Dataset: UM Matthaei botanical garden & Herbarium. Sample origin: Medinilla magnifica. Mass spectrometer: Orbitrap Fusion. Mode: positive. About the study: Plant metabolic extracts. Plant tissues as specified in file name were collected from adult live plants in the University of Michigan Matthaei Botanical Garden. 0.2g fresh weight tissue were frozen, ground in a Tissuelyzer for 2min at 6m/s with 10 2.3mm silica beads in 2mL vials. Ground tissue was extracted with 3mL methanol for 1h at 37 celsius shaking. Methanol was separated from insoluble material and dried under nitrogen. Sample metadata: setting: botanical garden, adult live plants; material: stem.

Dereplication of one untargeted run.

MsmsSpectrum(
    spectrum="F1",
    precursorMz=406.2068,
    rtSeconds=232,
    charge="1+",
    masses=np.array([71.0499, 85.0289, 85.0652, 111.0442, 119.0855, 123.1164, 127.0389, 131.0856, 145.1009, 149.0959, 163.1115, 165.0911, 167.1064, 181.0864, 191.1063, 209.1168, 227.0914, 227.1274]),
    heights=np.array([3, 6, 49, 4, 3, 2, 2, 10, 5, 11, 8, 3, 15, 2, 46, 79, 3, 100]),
    ion=["C4H7O+", "C4H5O2+", "C5H9O+", "C6H7O2+", "", "", "C6H7O3+", "C10H11+", "C11H13+", "C10H13O+", "C11H15O+", "C10H13O2+", "C10H15O2+", "", "C12H15O2+", "C12H17O3+", "", "C12H19O4+"]
)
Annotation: Neutral formula C18H28O9 ([M+NH4]+); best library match 12:4+3O fatty acyl hexoside, SMILES O=C(O)CC1CCC(=O)C1CC=CCCOC1OC(CO)C(O)C(O)C1O. No standard was run, so an isomer is possible. Class: Lipids and lipid-like molecules / Fatty Acyls.

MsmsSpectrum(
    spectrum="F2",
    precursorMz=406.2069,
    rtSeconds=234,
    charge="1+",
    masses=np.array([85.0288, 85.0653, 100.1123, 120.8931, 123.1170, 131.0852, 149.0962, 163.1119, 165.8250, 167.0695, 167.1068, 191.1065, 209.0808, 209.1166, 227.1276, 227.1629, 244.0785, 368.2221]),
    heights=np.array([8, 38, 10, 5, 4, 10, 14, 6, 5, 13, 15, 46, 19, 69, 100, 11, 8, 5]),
    ion=["C4H5O2+", "C5H9O+", "", "", "C9H15+", "C10H11+", "C10H13O+", "C11H15O+", "", "C9H11O3+", "C10H15O2+", "C12H15O2+", "C11H13O4+", "C12H17O3+", "C12H19O4+", "", "", ""]
)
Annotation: The ion is C18H32NO9+. Class: Fatty Acyls. Estimated probability 1.00.

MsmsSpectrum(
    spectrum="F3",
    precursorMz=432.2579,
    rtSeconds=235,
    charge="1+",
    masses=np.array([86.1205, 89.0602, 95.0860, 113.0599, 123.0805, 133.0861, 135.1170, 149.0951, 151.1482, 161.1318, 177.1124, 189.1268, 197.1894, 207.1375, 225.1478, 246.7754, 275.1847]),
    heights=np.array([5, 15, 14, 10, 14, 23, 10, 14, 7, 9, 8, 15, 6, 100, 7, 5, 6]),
    ion=["", "C4H9O2+", "C7H11+", "C6H9O2+", "C8H11O+", "C6H13O3+", "C10H15+", "", "C11H19+", "C12H17+", "C8H17O4+", "C13H17O+", "C13H25O+", "C13H19O2+", "C13H21O3+", "", "C14H27O5+"]
)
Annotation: C21H38NO8+; most likely C21H34O8 as [M+NH4]+. No structure assigned. Estimated probability 0.91.

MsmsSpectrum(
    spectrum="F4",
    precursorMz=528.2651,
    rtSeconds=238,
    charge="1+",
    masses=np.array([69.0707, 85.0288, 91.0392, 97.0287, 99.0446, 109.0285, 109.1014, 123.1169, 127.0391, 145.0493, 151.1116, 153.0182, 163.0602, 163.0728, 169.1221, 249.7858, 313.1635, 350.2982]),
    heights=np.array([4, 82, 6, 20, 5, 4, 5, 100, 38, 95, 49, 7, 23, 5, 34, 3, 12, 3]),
    ion=["C5H9+", "C4H5O2+", "C3H7O3+", "C5H5O2+", "C5H7O2+", "C6H5O2+", "C8H13+", "C9H15+", "C6H7O3+", "C6H9O4+", "C10H15O+", "C7H5O4+", "C6H11O5+", "", "C10H17O2+", "", "", ""]
)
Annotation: C22H42NO13+; most likely C22H38O13 as [M+NH4]+. No structure assigned. Estimated probability 0.96.

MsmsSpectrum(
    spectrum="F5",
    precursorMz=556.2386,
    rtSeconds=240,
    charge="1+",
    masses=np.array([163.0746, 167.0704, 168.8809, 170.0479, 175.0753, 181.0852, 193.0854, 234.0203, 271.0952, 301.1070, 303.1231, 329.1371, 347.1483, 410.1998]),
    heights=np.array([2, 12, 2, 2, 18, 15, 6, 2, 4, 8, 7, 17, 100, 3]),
    ion=["", "C9H11O3+", "", "", "C11H11O2+", "C10H13O3+", "C11H13O3+", "", "", "C17H17O5+", "C17H19O5+", "C19H21O5+", "C19H23O6+", ""]
)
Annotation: C26H38NO12+; most likely C26H34O12 as [M+NH4]+. No structure assigned. Class: 2-arylbenzofuran flavonoids. Estimated probability 0.95.

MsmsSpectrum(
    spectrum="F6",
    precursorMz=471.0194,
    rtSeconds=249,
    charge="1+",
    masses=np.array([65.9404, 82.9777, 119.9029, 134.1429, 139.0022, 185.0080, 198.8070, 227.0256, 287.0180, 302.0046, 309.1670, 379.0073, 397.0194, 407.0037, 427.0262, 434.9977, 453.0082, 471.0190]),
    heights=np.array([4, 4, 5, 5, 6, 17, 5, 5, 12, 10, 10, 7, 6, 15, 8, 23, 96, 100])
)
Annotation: C21H11O13+; most likely C21H10O13 as [M+H]+. No structure assigned. Class: Tannins. Estimated probability 0.96.
Structure candidates for C21H10O13 [M+H]+, most likely first: 0.13 Valoneic acid dilactone, O=C(O)c1cc(O)c(O)c(O)c1Oc1cc2c(=O)oc3c(O)c(O)cc4c(=O)oc(c1O)c2c34; 0.87 other

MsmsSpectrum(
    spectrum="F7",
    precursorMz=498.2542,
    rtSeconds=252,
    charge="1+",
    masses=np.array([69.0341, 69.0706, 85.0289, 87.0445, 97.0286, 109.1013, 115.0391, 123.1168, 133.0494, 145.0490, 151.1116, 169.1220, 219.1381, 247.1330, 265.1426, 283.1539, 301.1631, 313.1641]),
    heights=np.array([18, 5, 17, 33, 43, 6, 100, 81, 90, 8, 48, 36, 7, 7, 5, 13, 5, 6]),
    ion=["C4H5O+", "C5H9+", "C4H5O2+", "C4H7O2+", "C5H5O2+", "C8H13+", "C5H7O3+", "C9H15+", "C5H9O4+", "C6H9O4+", "C10H15O+", "C10H17O2+", "C14H19O2+", "C15H19O3+", "C15H21O4+", "", "", ""]
)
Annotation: C21H40NO12+; most likely C21H36O12 as [M+NH4]+. No structure assigned. Estimated probability 0.98.

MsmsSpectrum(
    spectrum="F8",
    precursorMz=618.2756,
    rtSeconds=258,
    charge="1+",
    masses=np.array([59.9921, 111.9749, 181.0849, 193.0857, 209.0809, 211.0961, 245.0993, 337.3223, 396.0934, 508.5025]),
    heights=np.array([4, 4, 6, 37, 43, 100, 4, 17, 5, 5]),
    ion=["", "", "", "C11H13O3+", "C11H13O4+", "C11H15O4+", "", "", "", ""]
)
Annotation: C28H44NO14+; most likely C28H40O14 as [M+NH4]+. No structure assigned. Class: Lignan glycosides. Estimated probability 0.97.
Structure candidates for C28H40O14 [M+NH4]+, most likely first: 0.06 COc1cc(C(OC2OC(CO)C(O)C(O)C2O)C(CO)Oc2c(OC)cc(CCCO)cc2OC)cc(OC)c1O (in silico); 0.04 COc1cc(CCCO)cc(OC)c1OC(CO)C(O)c1cc(OC)c(OC2OC(CO)C(O)C(O)C2O)c(OC)c1 (in silico); 0.03 COc1cc(C(O)C(COC2OC(CO)C(O)C(O)C2O)Oc2c(OC)cc(CCCO)cc2OC)cc(OC)c1O (in silico); 0.87 other

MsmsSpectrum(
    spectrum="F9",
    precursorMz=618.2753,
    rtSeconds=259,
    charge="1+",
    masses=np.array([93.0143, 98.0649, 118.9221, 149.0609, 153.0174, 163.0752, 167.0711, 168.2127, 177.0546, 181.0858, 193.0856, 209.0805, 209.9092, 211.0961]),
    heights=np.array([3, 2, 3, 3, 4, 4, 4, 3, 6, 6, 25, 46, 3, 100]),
    ion=["", "", "", "", "", "", "", "", "C10H9O3+", "C10H13O3+", "C11H13O3+", "C11H13O4+", "", "C11H15O4+"]
)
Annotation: C28H44NO14+; most likely C28H40O14 as [M+NH4]+. No structure assigned. Class: Lignan glycosides. Estimated probability 0.99.
Structure candidates for C28H40O14 [M+NH4]+, most likely first: 0.06 COc1cc(C(OC2OC(CO)C(O)C(O)C2O)C(CO)Oc2c(OC)cc(CCCO)cc2OC)cc(OC)c1O (in silico); 0.04 COc1cc(CCCO)cc(OC)c1OC(CO)C(O)c1cc(OC)c(OC2OC(CO)C(O)C(O)C2O)c(OC)c1 (in silico); 0.03 COc1cc(C(O)C(COC2OC(CO)C(O)C(O)C2O)Oc2c(OC)cc(CCCO)cc2OC)cc(OC)c1O (in silico); 0.87 other

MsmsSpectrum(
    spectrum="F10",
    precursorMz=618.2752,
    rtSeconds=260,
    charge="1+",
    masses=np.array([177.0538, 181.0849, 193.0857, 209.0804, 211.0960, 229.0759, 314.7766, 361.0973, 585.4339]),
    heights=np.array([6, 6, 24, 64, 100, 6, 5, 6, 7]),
    ion=["C10H9O3+", "", "C11H13O3+", "C11H13O4+", "C11H15O4+", "", "", "C11H21O13+", ""]
)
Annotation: C28H44NO14+; most likely C28H40O14 as [M+NH4]+. No structure assigned. Class: Lignan glycosides. Estimated probability 0.99.
Structure candidates for C28H40O14 [M+NH4]+, most likely first: 0.06 COc1cc(C(OC2OC(CO)C(O)C(O)C2O)C(CO)Oc2c(OC)cc(CCCO)cc2OC)cc(OC)c1O (in silico); 0.04 COc1cc(CCCO)cc(OC)c1OC(CO)C(O)c1cc(OC)c(OC2OC(CO)C(O)C(O)C2O)c(OC)c1 (in silico); 0.03 COc1cc(C(O)C(COC2OC(CO)C(O)C(O)C2O)Oc2c(OC)cc(CCCO)cc2OC)cc(OC)c1O (in silico); 0.87 other

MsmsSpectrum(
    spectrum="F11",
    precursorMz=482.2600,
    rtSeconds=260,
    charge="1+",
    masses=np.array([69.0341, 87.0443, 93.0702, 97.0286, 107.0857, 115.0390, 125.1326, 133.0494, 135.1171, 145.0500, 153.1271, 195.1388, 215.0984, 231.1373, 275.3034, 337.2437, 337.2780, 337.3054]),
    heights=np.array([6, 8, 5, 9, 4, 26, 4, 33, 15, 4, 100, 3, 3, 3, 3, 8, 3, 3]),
    ion=["C4H5O+", "C4H7O2+", "C7H9+", "C5H5O2+", "C8H11+", "C5H7O3+", "C9H17+", "C5H9O4+", "C10H15+", "C6H9O4+", "C10H17O+", "", "", "", "", "", "", ""]
)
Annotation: C21H40NO11+; most likely C21H36O11 as [M+NH4]+. No structure assigned. Estimated probability 0.95.
Structure candidates for C21H36O11 [M+NH4]+, most likely first: 0.13 C=CC1(C)CCC(C(C)(C)OC2OC(COC3OCC(O)(CO)C3O)C(O)C(O)C2O)O1; 0.04 CC1(C)C2CCC(O)(COC3OC(COC4OCC(O)(CO)C4O)C(O)C(O)C3O)C1C2; 0.04 CC1(C)OC2(C)CCC1CC2OC1OC(COC2OCC(O)(CO)C2O)C(O)C(O)C1O; 0.04 Linalool oxide D 3-[apiosyl-(1->6)-glucoside], C=CC1(C)CCC(OC2OC(COC3OCC(O)(CO)C3O)C(O)C(O)C2O)C(C)(C)O1; 0.75 other

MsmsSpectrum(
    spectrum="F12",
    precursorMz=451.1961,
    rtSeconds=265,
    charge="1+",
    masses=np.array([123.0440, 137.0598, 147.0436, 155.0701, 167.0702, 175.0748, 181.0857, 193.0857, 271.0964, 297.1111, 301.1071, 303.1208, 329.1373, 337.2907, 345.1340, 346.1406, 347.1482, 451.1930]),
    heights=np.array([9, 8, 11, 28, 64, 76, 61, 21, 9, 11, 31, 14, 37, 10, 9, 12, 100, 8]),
    ion=["C7H7O2+", "C8H9O2+", "C9H7O2+", "C8H11O3+", "C9H11O3+", "C11H11O2+", "C10H13O3+", "C11H13O3+", "C16H15O4+", "", "C17H17O5+", "", "C19H21O5+", "", "C19H21O6+", "C19H22O6+•", "C19H23O6+", "C23H31O9+ (precursor)"]
)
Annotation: C23H31O9+; most likely C23H30O9 as [M+H]+. No structure assigned. Estimated probability 0.91.

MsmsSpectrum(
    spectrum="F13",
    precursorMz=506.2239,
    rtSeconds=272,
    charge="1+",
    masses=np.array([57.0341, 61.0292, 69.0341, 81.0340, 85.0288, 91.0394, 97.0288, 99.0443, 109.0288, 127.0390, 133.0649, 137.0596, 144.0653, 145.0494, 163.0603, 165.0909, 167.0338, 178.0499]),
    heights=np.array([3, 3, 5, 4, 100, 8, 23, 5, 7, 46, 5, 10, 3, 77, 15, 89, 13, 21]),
    ion=["", "", "C4H5O+", "", "C4H5O2+", "C3H7O3+", "C5H5O2+", "C5H7O2+", "C6H5O2+", "C6H7O3+", "C9H9O+", "C8H9O2+", "", "C6H9O4+", "C6H11O5+", "C10H13O2+", "C8H7O4+", "C9H8NO3+"]
)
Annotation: The ion is C22H36NO12+. Estimated probability 1.00.

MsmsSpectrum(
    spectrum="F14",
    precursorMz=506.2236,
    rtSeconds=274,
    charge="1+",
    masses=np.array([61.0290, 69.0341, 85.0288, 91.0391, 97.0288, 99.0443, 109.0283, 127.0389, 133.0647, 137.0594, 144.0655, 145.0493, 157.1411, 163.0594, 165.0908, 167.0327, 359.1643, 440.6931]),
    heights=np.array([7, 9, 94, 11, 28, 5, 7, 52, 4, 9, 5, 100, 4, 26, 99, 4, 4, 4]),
    ion=["C2H5O2+", "C4H5O+", "C4H5O2+", "C3H7O3+", "C5H5O2+", "C5H7O2+", "C6H5O2+", "C6H7O3+", "C9H9O+", "C8H9O2+", "", "C6H9O4+", "", "C6H11O5+", "C10H13O2+", "", "", ""]
)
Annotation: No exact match. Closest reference: a known compound, C=CCc1ccc(OC2OC(COC3OC(CO)C(O)C(O)C3O)C(O)C(O)C2O)c(O)c1 ([M+NH4]+ 492.2076), shifted by +14.0157 (+CH2). Ion C22H36NO12+, neutral C22H32O12. Likely change: one more CH2 (methylated form or homolog). The formula is firmer than the structure.

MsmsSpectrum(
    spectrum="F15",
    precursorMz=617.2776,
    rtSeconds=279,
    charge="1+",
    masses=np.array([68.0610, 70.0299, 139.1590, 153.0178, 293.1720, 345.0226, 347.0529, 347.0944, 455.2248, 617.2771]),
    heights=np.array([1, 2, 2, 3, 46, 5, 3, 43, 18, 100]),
    ion=["", "", "", "C7H5O4+", "C15H26NaO4+", "", "", "C12H20NaO10+", "C21H36NaO9+", "C27H46NaO14+ (precursor)"]
)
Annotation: C27H46NaO14+; most likely C27H46O14 as [M+Na]+. No structure assigned. Estimated probability 0.99.

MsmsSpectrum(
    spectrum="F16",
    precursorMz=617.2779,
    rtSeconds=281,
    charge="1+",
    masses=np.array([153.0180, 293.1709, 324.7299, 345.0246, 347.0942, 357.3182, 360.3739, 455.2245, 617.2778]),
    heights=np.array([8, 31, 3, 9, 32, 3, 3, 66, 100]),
    ion=["C7H5O4+", "", "", "", "C12H20NaO10+", "", "", "C21H36NaO9+", "C27H46NaO14+ (precursor)"]
)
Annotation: C27H46NaO14+; most likely C27H46O14 as [M+Na]+. No structure assigned. Estimated probability 0.99.

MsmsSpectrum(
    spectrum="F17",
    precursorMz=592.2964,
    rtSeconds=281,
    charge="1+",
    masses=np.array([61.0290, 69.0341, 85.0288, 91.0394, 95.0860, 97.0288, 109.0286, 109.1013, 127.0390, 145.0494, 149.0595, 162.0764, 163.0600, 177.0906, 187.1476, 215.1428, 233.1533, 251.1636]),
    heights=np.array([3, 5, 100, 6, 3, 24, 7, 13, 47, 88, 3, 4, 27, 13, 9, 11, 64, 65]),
    ion=["", "C4H5O+", "C4H5O2+", "C3H7O3+", "", "C5H5O2+", "C6H5O2+", "C8H13+", "C6H7O3+", "C6H9O4+", "", "", "C6H11O5+", "C11H13O2+", "C14H19+", "C15H19O+", "C15H21O2+", "C15H23O3+"]
)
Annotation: C27H46NO13+; most likely C27H42O13 as [M+NH4]+. No structure assigned. Class: Prenol lipids. Estimated probability 0.98.

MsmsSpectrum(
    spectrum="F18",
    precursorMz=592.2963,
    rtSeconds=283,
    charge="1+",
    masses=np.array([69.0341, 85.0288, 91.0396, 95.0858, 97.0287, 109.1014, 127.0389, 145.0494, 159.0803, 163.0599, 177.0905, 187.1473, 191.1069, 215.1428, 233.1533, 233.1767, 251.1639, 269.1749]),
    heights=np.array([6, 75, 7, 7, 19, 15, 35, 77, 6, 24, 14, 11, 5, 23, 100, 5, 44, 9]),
    ion=["C4H5O+", "C4H5O2+", "C3H7O3+", "C7H11+", "C5H5O2+", "C8H13+", "C6H7O3+", "C6H9O4+", "C11H11O+", "C6H11O5+", "C11H13O2+", "", "C12H15O2+", "C15H19O+", "C15H21O2+", "", "C15H23O3+", "C15H25O4+"]
)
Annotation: C27H46NO13+; most likely C27H42O13 as [M+NH4]+. No structure assigned. Class: Prenol lipids. Estimated probability 0.98.

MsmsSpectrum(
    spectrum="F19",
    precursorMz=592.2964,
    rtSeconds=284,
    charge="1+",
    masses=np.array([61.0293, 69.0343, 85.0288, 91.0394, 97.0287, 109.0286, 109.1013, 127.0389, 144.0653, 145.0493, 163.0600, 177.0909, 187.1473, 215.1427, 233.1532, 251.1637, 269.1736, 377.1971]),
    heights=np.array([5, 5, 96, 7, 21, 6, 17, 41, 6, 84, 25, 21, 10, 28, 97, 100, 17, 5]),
    ion=["C2H5O2+", "C4H5O+", "C4H5O2+", "C3H7O3+", "C5H5O2+", "C6H5O2+", "C8H13+", "C6H7O3+", "", "C6H9O4+", "C6H11O5+", "C11H13O2+", "C14H19+", "C15H19O+", "C15H21O2+", "C15H23O3+", "C15H25O4+", ""]
)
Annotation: C27H46NO13+; most likely C27H42O13 as [M+NH4]+. No structure assigned. Class: Prenol lipids. Estimated probability 0.97.

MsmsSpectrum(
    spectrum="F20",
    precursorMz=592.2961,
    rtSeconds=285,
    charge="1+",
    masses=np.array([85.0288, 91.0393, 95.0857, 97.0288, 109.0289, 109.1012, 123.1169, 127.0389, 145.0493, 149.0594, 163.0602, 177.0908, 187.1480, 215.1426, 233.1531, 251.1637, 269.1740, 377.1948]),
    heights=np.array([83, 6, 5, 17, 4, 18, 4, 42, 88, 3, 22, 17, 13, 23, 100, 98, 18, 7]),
    ion=["C4H5O2+", "C3H7O3+", "C7H11+", "C5H5O2+", "C6H5O2+", "C8H13+", "", "C6H7O3+", "C6H9O4+", "", "C6H11O5+", "C11H13O2+", "C14H19+", "C15H19O+", "C15H21O2+", "C15H23O3+", "C15H25O4+", ""]
)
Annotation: C27H46NO13+; most likely C27H42O13 as [M+NH4]+. No structure assigned. Class: Prenol lipids. Estimated probability 0.98.

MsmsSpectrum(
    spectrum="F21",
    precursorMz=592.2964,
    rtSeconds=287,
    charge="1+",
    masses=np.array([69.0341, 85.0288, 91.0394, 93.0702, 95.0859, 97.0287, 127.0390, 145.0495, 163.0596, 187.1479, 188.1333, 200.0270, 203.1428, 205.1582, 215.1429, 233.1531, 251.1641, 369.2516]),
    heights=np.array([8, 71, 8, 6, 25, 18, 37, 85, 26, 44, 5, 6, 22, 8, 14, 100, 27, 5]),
    ion=["C4H5O+", "C4H5O2+", "C3H7O3+", "C7H9+", "C7H11+", "C5H5O2+", "C6H7O3+", "C6H9O4+", "C6H11O5+", "C14H19+", "", "", "C14H19O+", "C14H21O+", "C15H19O+", "C15H21O2+", "C15H23O3+", ""]
)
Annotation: C27H46NO13+; most likely C27H42O13 as [M+NH4]+. No structure assigned. Class: Prenol lipids. Estimated probability 0.97.

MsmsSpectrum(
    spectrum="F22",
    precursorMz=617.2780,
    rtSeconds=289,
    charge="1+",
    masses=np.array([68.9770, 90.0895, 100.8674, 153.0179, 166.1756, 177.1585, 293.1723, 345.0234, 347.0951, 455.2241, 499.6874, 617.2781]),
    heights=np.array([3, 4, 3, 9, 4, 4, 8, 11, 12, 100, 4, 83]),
    ion=["", "", "", "C7H5O4+", "", "", "C15H26NaO4+", "", "C12H20NaO10+", "C21H36NaO9+", "", "C27H46NaO14+ (precursor)"]
)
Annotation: C27H46NaO14+; most likely C27H46O14 as [M+Na]+. No structure assigned. Estimated probability 0.98.

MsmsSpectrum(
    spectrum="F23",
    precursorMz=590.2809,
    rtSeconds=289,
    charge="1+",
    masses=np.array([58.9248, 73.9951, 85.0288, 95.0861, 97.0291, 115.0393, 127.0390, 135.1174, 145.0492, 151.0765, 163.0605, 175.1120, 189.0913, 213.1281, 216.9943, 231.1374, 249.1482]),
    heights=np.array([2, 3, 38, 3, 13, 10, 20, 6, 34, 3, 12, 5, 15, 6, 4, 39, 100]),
    ion=["", "", "C4H5O2+", "", "C5H5O2+", "C5H7O3+", "C6H7O3+", "C10H15+", "C6H9O4+", "", "C6H11O5+", "C12H15O+", "C12H13O2+", "C15H17O+", "", "C15H19O2+", "C15H21O3+"]
)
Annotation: C27H44NO13+; most likely C27H40O13 as [M+NH4]+. No structure assigned. Class: Prenol lipids. Estimated probability 0.98.

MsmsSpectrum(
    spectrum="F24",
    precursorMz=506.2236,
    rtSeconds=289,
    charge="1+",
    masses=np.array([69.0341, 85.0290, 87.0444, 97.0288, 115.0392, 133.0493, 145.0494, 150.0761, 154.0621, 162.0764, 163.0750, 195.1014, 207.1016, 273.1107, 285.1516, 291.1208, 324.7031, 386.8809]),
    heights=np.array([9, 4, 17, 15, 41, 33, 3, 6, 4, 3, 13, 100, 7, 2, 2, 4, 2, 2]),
    ion=["C4H5O+", "C4H5O2+", "C4H7O2+", "C5H5O2+", "C5H7O3+", "C5H9O4+", "", "C5H12NO4+", "", "", "C10H11O2+", "C11H15O3+", "C12H15O3+", "", "", "", "", ""]
)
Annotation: C22H36NO12+; most likely C22H32O12 as [M+NH4]+. No structure assigned. Class: Organooxygen compounds. Estimated probability 0.97.
Structure candidates for C22H32O12 [M+NH4]+, most likely first: 0.19 C=CCc1cc(OC)c(OC2OC(COC3OCC(O)(CO)C3O)C(O)C(O)C2O)c(OC)c1 (in silico); 0.81 other

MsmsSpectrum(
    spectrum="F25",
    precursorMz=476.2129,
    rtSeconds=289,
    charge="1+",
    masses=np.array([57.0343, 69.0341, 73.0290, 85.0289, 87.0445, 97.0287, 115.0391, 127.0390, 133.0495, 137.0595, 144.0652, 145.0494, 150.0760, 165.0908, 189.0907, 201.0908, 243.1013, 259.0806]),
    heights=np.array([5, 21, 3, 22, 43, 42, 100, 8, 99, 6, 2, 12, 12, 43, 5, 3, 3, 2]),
    ion=["C3H5O+", "C4H5O+", "C3H5O2+", "C4H5O2+", "C4H7O2+", "C5H5O2+", "C5H7O3+", "C6H7O3+", "C5H9O4+", "", "", "C6H9O4+", "C5H12NO4+", "C10H13O2+", "C12H13O2+", "", "C15H15O3+", "C11H15O7+"]
)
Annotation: Level 3: related to the [M+NH4]+ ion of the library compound, CC(C)=CCc1cc(OC2OC(COC3OCC(O)(CO)C3O)C(O)C(O)C2O)ccc1O, with -CH2 (-14.0157 Da). Ion C21H34NO11+, neutral C21H30O11. Suggests one CH2 fewer (demethylated form or lower homolog). The formula is firmer than the structure.

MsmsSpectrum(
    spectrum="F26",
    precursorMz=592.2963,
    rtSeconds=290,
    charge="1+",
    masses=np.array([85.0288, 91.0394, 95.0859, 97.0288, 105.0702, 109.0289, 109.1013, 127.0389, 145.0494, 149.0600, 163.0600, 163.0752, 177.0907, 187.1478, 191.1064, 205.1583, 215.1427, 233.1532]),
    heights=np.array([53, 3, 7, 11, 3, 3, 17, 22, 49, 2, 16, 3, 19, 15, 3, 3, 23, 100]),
    ion=["C4H5O2+", "", "C7H11+", "C5H5O2+", "", "", "C8H13+", "C6H7O3+", "C6H9O4+", "", "C6H11O5+", "", "C11H13O2+", "C14H19+", "", "", "C15H19O+", "C15H21O2+"]
)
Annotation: C27H46NO13+; most likely C27H42O13 as [M+NH4]+. No structure assigned. Class: Prenol lipids. Estimated probability 0.97.

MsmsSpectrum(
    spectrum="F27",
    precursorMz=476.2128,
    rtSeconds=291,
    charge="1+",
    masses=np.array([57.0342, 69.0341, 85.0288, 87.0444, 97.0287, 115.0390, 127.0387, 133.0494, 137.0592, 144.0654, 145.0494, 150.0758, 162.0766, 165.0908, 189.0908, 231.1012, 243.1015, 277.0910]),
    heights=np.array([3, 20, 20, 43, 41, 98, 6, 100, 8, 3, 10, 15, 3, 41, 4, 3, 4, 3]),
    ion=["C3H5O+", "C4H5O+", "C4H5O2+", "C4H7O2+", "C5H5O2+", "C5H7O3+", "C6H7O3+", "C5H9O4+", "", "", "C6H9O4+", "C5H12NO4+", "", "C10H13O2+", "C12H13O2+", "C14H15O3+", "C15H15O3+", "C11H17O8+"]
)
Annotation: Level 3: related to the [M+NH4]+ ion of a known compound, CC(C)=CCc1cc(OC2OC(COC3OCC(O)(CO)C3O)C(O)C(O)C2O)ccc1O, with -CH2 (-14.0157 Da). That gives C21H30O11 ([M+NH4]+). Most simply one CH2 fewer (demethylated form or lower homolog), position undetermined. The scaffold is a hypothesis.

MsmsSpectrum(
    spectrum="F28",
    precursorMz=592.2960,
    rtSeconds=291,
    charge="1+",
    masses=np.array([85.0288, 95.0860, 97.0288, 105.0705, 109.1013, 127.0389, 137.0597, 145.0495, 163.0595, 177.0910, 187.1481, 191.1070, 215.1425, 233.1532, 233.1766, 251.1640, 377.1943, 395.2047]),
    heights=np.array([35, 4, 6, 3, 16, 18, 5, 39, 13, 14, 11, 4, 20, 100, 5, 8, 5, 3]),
    ion=["C4H5O2+", "", "C5H5O2+", "", "C8H13+", "C6H7O3+", "C8H9O2+", "C6H9O4+", "C6H11O5+", "C11H13O2+", "C14H19+", "", "C15H19O+", "C15H21O2+", "", "C15H23O3+", "", ""]
)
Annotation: C27H46NO13+; most likely C27H42O13 as [M+NH4]+. No structure assigned. Class: Prenol lipids. Estimated probability 0.98.

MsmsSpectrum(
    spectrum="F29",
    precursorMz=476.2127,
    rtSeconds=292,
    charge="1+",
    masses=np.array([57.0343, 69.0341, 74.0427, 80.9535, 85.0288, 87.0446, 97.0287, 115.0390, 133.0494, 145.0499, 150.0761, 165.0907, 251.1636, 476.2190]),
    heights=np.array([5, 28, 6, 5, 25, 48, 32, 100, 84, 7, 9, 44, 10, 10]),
    ion=["C3H5O+", "C4H5O+", "", "", "C4H5O2+", "C4H7O2+", "C5H5O2+", "C5H7O3+", "C5H9O4+", "C6H9O4+", "C5H12NO4+", "C10H13O2+", "C15H23O3+", ""]
)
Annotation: C21H34NO11+; most likely C21H30O11 as [M+NH4]+. No structure assigned. Class: Organooxygen compounds. Estimated probability 0.99.
Structure candidates for C21H30O11 [M+NH4]+, most likely first: 0.50 2-Methoxy-4-allylphenyl 6-O-apio-furanosyl-glucopyranoside, C=CCc1ccc(OC2OC(COC3OCC(O)(CO)C3O)C(O)C(O)C2O)c(OC)c1; 0.04 Gein, C=CCc1ccc(OC2OC(COC3OCC(O)C(O)C3O)C(O)C(O)C2O)c(OC)c1; 0.46 other
